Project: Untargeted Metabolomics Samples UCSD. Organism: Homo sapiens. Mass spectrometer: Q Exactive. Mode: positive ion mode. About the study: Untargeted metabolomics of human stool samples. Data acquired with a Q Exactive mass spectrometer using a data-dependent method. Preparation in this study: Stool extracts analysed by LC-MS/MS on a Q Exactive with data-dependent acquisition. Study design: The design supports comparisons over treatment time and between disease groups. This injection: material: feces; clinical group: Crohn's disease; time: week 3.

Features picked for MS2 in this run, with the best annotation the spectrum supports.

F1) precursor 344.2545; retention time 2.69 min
72.0810 44 C4H10N+
85.0285 8 C4H5O2+
86.0965 100 C5H12N+
165.0910 6 C10H13O2+
185.1651 57 C10H21N2O+
186.1685 6
199.1808 9 C11H23N2O+
204.0633 63
207.0502 8
213.1599 21 C11H21N2O2+
Interpretation: C17H34N3O4+; most likely C17H33N3O4 as [M+H]+. No structure assigned.

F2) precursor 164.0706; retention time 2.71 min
55.0547 5 C4H7+
57.0703 10
89.0597 8
100.0243 2
101.0961 2
120.0810 6 C8H10N+
136.0760 100 C8H10NO+
137.0792 9
140.0707 3
164.0706 28 C9H10NO2+ precursor
Interpretation: Ion formula C9H10NO2+; adduct and structure open.

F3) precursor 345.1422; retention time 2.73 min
72.0810 33 C4H10N+
85.0285 23 C4H5O2+
86.0964 56 C5H12N+
137.0962 21 C9H13O+
146.1176 26 C7H16NO2+
173.1286 100 C8H17N2O2+
185.1651 22
187.1442 24 C9H19N2O2+
201.1235 28 C9H17N2O3+
345.1418 38 C16H22N2NaO5+ precursor
Interpretation: Ion formula C16H22N2NaO5+; adduct and structure open. Another ion of the same compound would help confirm this.

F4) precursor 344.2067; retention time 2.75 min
60.0812 14 C3H10N+
72.0810 48 C4H10N+
85.0285 41 C4H5O2+
86.0965 100 C5H12N+
119.0857 28 C9H11+
137.0963 36 C9H13O+
165.0911 19 C10H13O2+
185.1651 83
213.1598 33
344.2065 60 C17H30NO6+ precursor
Interpretation: CAR 10:2;O2, C17H29NO6, [M+H]+; acylcarnitine by its class-specific fragments.

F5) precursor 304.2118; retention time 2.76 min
60.0812 12 C3H10N+
70.0654 14 C4H8N+
85.0284 100 C4H5O2+
112.0869 7
124.0759 7 C7H10NO+
125.0963 7 C8H13O+
145.0498 13 C6H9O4+
180.1020 34
181.1053 13
304.2115 62 C15H30NO5+ precursor
Interpretation: Level 3: CAR 8:0;O | C15H29NO5 | [M+H]+.
